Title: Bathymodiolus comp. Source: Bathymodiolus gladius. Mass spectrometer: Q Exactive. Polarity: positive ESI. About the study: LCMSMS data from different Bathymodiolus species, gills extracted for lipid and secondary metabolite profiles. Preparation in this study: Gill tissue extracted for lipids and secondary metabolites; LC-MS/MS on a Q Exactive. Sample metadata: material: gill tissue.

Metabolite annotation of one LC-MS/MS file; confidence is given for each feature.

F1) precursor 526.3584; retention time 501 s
101.060, 100 C5H9O2+ | 101.097, 83 C6H13O+ | 189.149, 36 C10H21O3+ | 55.055, 28 C4H7+ | 89.060, 25 C4H9O2+ | 57.071, 24 C4H9+ | 83.086, 23 C6H11+ | 59.050, 19 C3H7O+ | 117.091, 18 C6H13O2+ | 347.205, 8 | 99.044, 7 C5H7O2+ | 403.378, 5 | 102.063, 4 | 515.676, 4 | 505.455, 4 | 80.032, 4 | 145.122, 4 | 90.908, 4
Interpretation: C25H52NO10+; most likely C25H48O10 as [M+NH4]+. No structure assigned. Confidence 0.91.
Chance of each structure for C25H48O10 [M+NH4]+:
bis[2-[2-(2-butoxyethoxy)ethoxy]ethyl] pentanedioate, CCCCOCCOCCOCCOC(=O)CCCC(=O)OCCOCCOCCOCCCC 34%
CCCCOCCOCCOCCOC(=O)CCC(CCOCCOCCOCCCC)C(=O)O 3%
none of these 63%

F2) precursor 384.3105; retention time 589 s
85.029, 100 C4H5O2+ | 59.050, 64 C3H7O+ | 384.311, 36 C22H42NO4+ precursor | 117.091, 18 C6H13O2+ | 60.082, 14 C3H10N+ | 276.870, 14 | 59.061, 13 | 325.237, 12 | 66.960, 8 | 223.206, 6 C15H27O+ (C7H15NO3 lost) | 57.034, 6 C3H5O+ | 175.133, 6 C9H19O3+ | 330.808, 5 | 69.071, 5 C5H9+ | 205.195, 4 C15H25+ (C7H17NO4 lost) | 274.872, 4 | 83.086, 4 C6H11+ | 144.102, 2 | 97.102, 2 | 134.027, 2 | 328.829, 2 | 126.022, 2
Interpretation: Fragments are those of a acylcarnitine. Mass fits CAR 15:1, C22H41NO4, as [M+H]+.

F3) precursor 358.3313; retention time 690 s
74.061, 100 C3H8NO+ | 358.332, 42 C21H44NO3+ precursor | 59.050, 14 C3H7O+ | 296.293, 7 | 340.322, 7 C21H42NO2+ (H2O lost) | 95.086, 4 C7H11+ | 302.868, 4 | 109.102, 4 | 83.086, 2
Interpretation: Ion formula C21H44NO3+; adduct and structure open. Confidence 1.00.

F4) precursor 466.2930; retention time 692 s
184.073, 100 C5H15NO4P+ | 104.107, 72 C5H14NO+ | 101.060, 29 C5H9O2+ | 86.097, 11 C5H12N+ | 385.291, 11 | 67.057, 8 | 59.050, 7 C3H7O+ | 448.284, 5 C22H43NO6P+ (H2O lost) | 386.296, 3 | 283.227, 2 | 89.060, 2 | 466.289, 2 C22H45NO7P+ precursor
Interpretation: [M+H]+ of LPC 14:1, C22H44NO7P (rule-based lipid annotation).

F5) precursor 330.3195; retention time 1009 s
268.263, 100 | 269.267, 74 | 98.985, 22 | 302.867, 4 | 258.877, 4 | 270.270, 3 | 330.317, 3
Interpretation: Unassigned.

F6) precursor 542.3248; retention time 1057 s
184.073, 100 C5H15NO4P+ | 104.107, 69 C5H14NO+ | 59.050, 49 C3H7O+ | 101.060, 26 C5H9O2+ | 86.097, 14 C5H12N+ | 89.060, 14 | 117.091, 11 C6H13O2+ | 146.982, 8 | 71.086, 7 C5H11+ | 57.071, 7 C4H9+ | 85.102, 7 C6H13+ | 57.034, 4 C3H5O+ | 542.324, 3 C28H49NO7P+ precursor | 60.082, 2 | 125.000, 2
Interpretation: Ion formula C28H49NO7P+; adduct and structure open. Confidence 0.98.

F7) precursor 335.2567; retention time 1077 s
93.070, 100 C7H9+ | 95.086, 86 C7H11+ | 306.864, 78 | 67.055, 69 C5H7+ | 81.070, 67 C6H9+ | 262.874, 67 | 274.193, 66 C18H26O2+• | 107.086, 56 C8H11+ | 135.117, 56 C10H15+ | 121.101, 55 C9H13+ | 79.055, 46 C6H7+ | 238.217, 43 | 69.071, 42 C5H9+ | 335.257, 37 C21H35O3+ precursor | 109.101, 34 C8H13+ | 129.055, 34 C6H9O3+ | 57.071, 33 C4H9+ | 123.055, 32 | 57.034, 29 C3H5O+ | 89.060, 26 | 91.055, 25 C7H7+ | 83.086, 22 C6H11+ | 97.065, 21 C6H9O+ | 177.164, 21 C13H21+ (C8H14O3 lost) | 131.086, 21 C10H11+ | 55.055, 20 C4H7+ | 119.086, 19 C9H11+ | 288.852, 19
Interpretation: Ion formula C21H35O3+; adduct and structure open. Possibly formed in the source. Confidence 1.00.

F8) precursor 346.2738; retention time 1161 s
284.259, 100 | 62.061, 59 C2H8NO+ | 285.262, 33 | 93.070, 13 C7H9+ | 270.877, 13 | 81.070, 12 C6H9+ | 95.086, 11 C7H11+ | 67.055, 11 C5H7+ | 266.247, 9 | 119.086, 8 C9H11+ | 79.055, 8 C6H7+ | 133.101, 7 C10H13+ | 121.101, 7 C9H13+ | 69.070, 7 C5H9+ | 145.101, 7 C11H13+ | 107.086, 7 C8H11+ | 109.102, 6 C8H13+ | 131.086, 6 C10H11+ | 135.117, 6 C10H15+ | 105.070, 6 C8H9+ | 91.055, 6 C7H7+ | 98.985, 6 | 159.117, 6 C12H15+ (C10H21NO2 lost) | 147.117, 5 C11H15+ (C11H21NO2 lost) | 253.020, 5 | 161.133, 4 C12H17+ (C10H19NO2 lost) | 235.008, 4 | 173.132, 4 C13H17+ (C9H19NO2 lost)
Interpretation: Fragments are those of a N-acylethanolamine. Mass fits NAE 20:5, C22H35NO2, as [M+H]+.

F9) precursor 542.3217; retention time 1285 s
483.248, 100 C23H41NaO7P+ (C3H9N lost) | 104.107, 96 C5H14NO+ | 146.982, 41 C2H5NaO4P+ | 59.050, 28 C3H7O+ | 86.097, 25 C5H12N+ | 327.130, 19 | 101.060, 14 C5H9O2+ | 337.274, 13 C21H37O3+ | 484.252, 13 | 117.091, 6 C6H13O2+ | 259.206, 6 C18H27O+ | 481.135, 5 | 89.060, 4 | 359.256, 3 | 439.222, 3 | 57.034, 3 | 225.945, 2
Interpretation: C26H50NNaO7P+; most likely C26H50NO7P as [M+Na]+. No structure assigned. Class: Glycerophospholipids. Confidence 0.96.

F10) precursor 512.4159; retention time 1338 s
89.060, 100 C4H9O2+ | 104.107, 73 | 133.086, 57 C6H13O3+ | 57.071, 27 C4H9+ | 71.086, 27 C5H11+ | 59.050, 26 C3H7O+ | 85.102, 22 C6H13+ | 184.073, 15 C9H12O4+• | 86.097, 14 | 177.112, 13 C8H17O4+ | 101.060, 12 C5H9O2+ | 87.045, 11 C4H7O2+ | 462.336, 10 | 73.065, 5 C4H9O+ | 117.091, 5 C6H13O2+ | 225.034, 4 | 69.071, 4 | 111.118, 3 | 97.102, 3 | 272.875, 3 | 224.035, 3 | 429.762, 3 | 99.117, 2 | 85.024, 2 | 299.141, 2 | 105.111, 2 | 60.081, 2 | 76.943, 2
Interpretation: Ion formula C26H58NO8+; adduct and structure open. Confidence 0.92.

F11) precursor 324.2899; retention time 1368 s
62.061, 100 C2H8NO+ | 262.214, 13 | 296.834, 11 | 264.946, 10 | 282.956, 10 | 95.086, 8 C7H11+ | 86.097, 8 | 81.070, 7 C6H9+ | 109.102, 6 C8H13+ | 69.071, 6 C5H9+ | 67.055, 5 C5H7+ | 192.925, 5 | 271.889, 5 | 263.216, 5 | 256.878, 4 | 83.086, 4 C6H11+ | 104.107, 4 | 306.279, 4 | 300.870, 4 | 123.117, 4 | 57.071, 4 | 295.838, 4 | 59.050, 3 | 101.060, 3 | 97.102, 3 | 107.086, 3 | 93.070, 3 | 307.265, 3
Interpretation: Lipid: NAE 18:2 (C20H37NO2, [M+H]+). The chain is known only by its carbons and double bonds.

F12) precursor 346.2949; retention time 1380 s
237.221, 100 C16H29O+ (C3H11NO3 lost) | 284.258, 80 C17H34NO2+ (C2H6O2 lost) | 311.258, 77 | 219.211, 74 C16H27+ (C3H13NO4 lost) | 121.101, 52 C9H13+ | 135.117, 48 C10H15+ | 81.070, 37 C6H9+ | 123.117, 33 C9H15+ | 83.086, 31 C6H11+ | 97.102, 30 C7H13+ | 95.086, 28 C7H11+ | 285.261, 27 | 149.133, 23 C11H17+ (C8H23NO4 lost) | 109.101, 21 C8H13+ | 137.132, 20 C10H17+ | 69.070, 20 C5H9+ | 67.055, 16 C5H7+ | 57.071, 15 C4H9+ | 163.148, 14 C12H19+ (C7H21NO4 lost) | 111.117, 13 C8H15+ | 270.877, 11 | 107.086, 11 C8H11+ | 97.065, 10 C6H9O+ | 93.070, 9 C7H9+ | 71.086, 9 C5H11+ | 111.080, 8 C7H11O+ | 238.225, 8 | 85.102, 7 C6H13+
Interpretation: Ion formula C19H40NO4+; adduct and structure open. Class: Glycerolipids. Confidence 1.00.

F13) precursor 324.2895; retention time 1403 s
62.061, 100 C2H8NO+ | 262.214, 20 | 296.834, 20 | 136.062, 11 | 95.086, 10 C7H11+ | 271.890, 10 | 81.070, 9 C6H9+ | 324.293, 9 C20H38NO2+ precursor | 69.071, 8 C5H9+ | 109.102, 8 C8H13+ | 263.217, 8 | 295.836, 7 | 264.945, 7 | 306.279, 6 | 83.086, 6 C6H11+ | 256.879, 6 | 67.055, 6 C5H7+ | 300.869, 6 | 57.071, 6 C4H9+ | 101.060, 5 C5H9O2+ | 59.050, 5 C3H7O+ | 86.097, 4 | 97.102, 4 C7H13+ | 282.956, 4 | 93.070, 4 | 67.034, 4 | 107.086, 4 | 133.101, 3
Interpretation: Level 3: NAE 18:2 | C20H37NO2 | [M+H]+. Double-bond position and branching are not determined.

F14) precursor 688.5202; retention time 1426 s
89.060, 100 C4H9O2+ | 133.086, 55 C6H13O3+ | 104.108, 39 | 57.071, 33 C4H9+ | 71.086, 30 C5H11+ | 585.113, 28 | 85.102, 27 C6H13+ | 86.097, 13 | 59.050, 10 C3H7O+ | 541.122, 10 | 437.200, 9 | 262.084, 8 | 87.045, 8 C4H7O2+ | 73.066, 8 C4H9O+ | 177.112, 7 C8H17O4+ | 278.875, 7 | 612.655, 7 | 433.418, 6 | 635.428, 6
Interpretation: Ion formula C34H74NO12+; adduct and structure open. Confidence 0.99.

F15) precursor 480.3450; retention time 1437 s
104.107, 100 C5H14NO+ | 184.073, 15 C5H15NO4P+ | 86.097, 11 C5H12N+ | 480.345, 9 C24H51NO6P+ precursor | 125.000, 4 | 105.111, 3 | 60.081, 3 | 89.060, 2 | 101.060, 2
Interpretation: Ion formula C24H51NO6P+; adduct and structure open. Confidence 1.00.

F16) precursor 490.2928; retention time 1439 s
431.254, 100 | 104.107, 60 | 349.274, 34 C22H37O3+ (C2H8NO4P lost) | 66.881, 33 | 62.061, 23 C2H8NO+ | 411.221, 22 | 364.778, 16 | 95.086, 15 C7H11+ | 71.086, 15 C5H11+ | 81.070, 15 C6H9+ | 257.227, 14 C19H29+ | 86.097, 9 | 338.799, 8 | 432.256, 8 | 93.070, 8 C7H9+ | 121.101, 7 C9H13+ | 107.085, 6 C8H11+ | 410.230, 6 | 97.101, 6 C7H13+ | 336.802, 6 | 135.117, 5 C10H15+ | 67.055, 5 C5H7+ | 159.116, 5 | 191.178, 5 | 69.070, 5 C5H9+ | 350.276, 5 | 89.060, 4 | 129.054, 4
Interpretation: lysophosphatidylethanolamine; LPE 19:3; C24H44NO7P; [M+H]+.

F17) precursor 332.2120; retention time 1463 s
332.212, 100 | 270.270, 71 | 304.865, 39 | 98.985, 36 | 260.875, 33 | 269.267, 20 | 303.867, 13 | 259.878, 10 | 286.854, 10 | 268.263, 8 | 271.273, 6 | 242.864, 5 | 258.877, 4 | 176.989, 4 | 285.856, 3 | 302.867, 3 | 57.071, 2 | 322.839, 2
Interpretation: No annotation.

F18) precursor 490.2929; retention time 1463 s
431.254, 100 | 104.107, 86 | 349.273, 68 | 364.782, 57 | 411.227, 56 | 62.060, 49 C2H8NO+ | 338.799, 44 | 410.230, 34 | 93.070, 20 C7H9+ | 257.226, 18 | 81.070, 18 C6H9+ | 95.086, 17 C7H11+ | 447.180, 17 | 86.097, 16 | 89.060, 15 | 119.085, 14 C9H11+ | 121.101, 13 C9H13+ | 318.278, 13 | 191.178, 12 | 270.875, 12 | 409.223, 11 | 336.803, 11 | 360.782, 10 | 350.275, 10 | 83.086, 10 C6H11+ | 272.870, 9 | 348.245, 9 | 131.085, 9
Interpretation: Lipid: LPE 19:3 (C24H44NO7P, [M+H]+).

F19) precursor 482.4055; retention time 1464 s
59.050, 100 C3H7O+ | 89.060, 90 | 133.086, 60 | 104.107, 23 | 117.091, 17 C6H13O2+ | 177.112, 15 | 283.174, 11 | 57.071, 10 C4H9+ | 101.060, 8 C5H9O2+ | 57.034, 8 C3H5O+ | 71.086, 8 C5H11+ | 85.102, 3 | 105.111, 3 | 184.073, 3 | 195.123, 3 | 87.045, 3 | 107.071, 2 | 175.133, 2 | 115.076, 2 | 60.082, 2 | 239.149, 2
Interpretation: Ion formula C25H56NO7+; adduct and structure open. Confidence 0.97.

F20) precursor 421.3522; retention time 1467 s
89.060, 100 | 133.086, 59 | 341.267, 16 | 57.071, 15 C4H9+ | 71.086, 15 C5H11+ | 359.247, 14 | 69.071, 8 C5H9+ | 83.086, 8 C6H11+ | 104.107, 8 | 59.050, 7 C3H7O+ | 140.068, 7 | 97.102, 7 C7H13+ | 91.055, 6 | 85.102, 5 C6H13+ | 266.895, 5 | 177.112, 4 | 342.807, 4 | 81.070, 4 | 101.060, 4 C5H9O2+ | 340.810, 4 | 93.070, 4 | 92.021, 4 | 118.855, 3 | 112.957, 3
Interpretation: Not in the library, but it fragments like Laureth-5 (CCCCCCCCCCCCOCCOCCOCCOCCOCCO) offset by +14.0157 = +CH2. Likely C23H48O6, observed as [M+H]+. The link is tentative.

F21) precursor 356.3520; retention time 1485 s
296.295, 100 C19H38NO+ (C3H8O lost) | 338.342, 74 | 60.045, 62 C2H6NO+ | 91.058, 18 | 104.107, 14 C5H14NO+ | 81.071, 13 C6H9+ | 95.086, 13 C7H11+ | 69.070, 10 C5H9+ | 320.331, 10 | 286.010, 9 | 109.101, 8 C8H13+ | 67.055, 8 C5H7+ | 57.071, 8 C4H9+ | 271.890, 7 | 83.086, 7 C6H11+ | 308.331, 7 | 300.868, 7 | 339.343, 7 | 291.111, 6 | 296.223, 6 | 73.047, 5 | 135.117, 5 C10H15+ | 294.315, 5 | 85.102, 5 C6H13+ | 356.353, 4 C22H46NO2+ precursor | 71.086, 3 | 97.102, 3 | 123.117, 3
Interpretation: C22H46NO2+; most likely C22H45NO2 as [M+H]+. No structure assigned. Confidence 0.98.

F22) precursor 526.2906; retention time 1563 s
101.060, 100 C5H9O2+ | 120.966, 62 | 89.060, 62 | 483.249, 62 C23H41NaO7P+ (C2H5N lost) | 133.086, 57 | 164.008, 48 C2H8NNaO4P+ | 363.289, 41 C21H40NaO3+ (C4H6NO4P lost) | 385.272, 27 C23H38NaO3+ (C2H8NO4P lost) | 104.107, 25 C5H14NO+ | 59.050, 24 C3H7O+ | 184.073, 19 | 177.112, 7 | 186.078, 7 C8H12NO4+ | 185.077, 6 | 71.086, 6 C5H11+ | 57.070, 6 C4H9+ | 85.101, 5 C6H13+ | 95.086, 5 C7H11+ | 87.045, 5 C4H7O2+ | 69.071, 5 C5H9+ | 83.086, 5 C6H11+ | 403.284, 5 C23H40NaO4+ (C2H6NO3P lost) | 121.102, 5 C9H13+ | 81.070, 4 C6H9+ | 109.101, 4 C8H13+ | 260.750, 4 | 368.780, 4 | 117.092, 4
Interpretation: Ion formula C25H46NNaO7P+; adduct and structure open. Confidence 0.96.
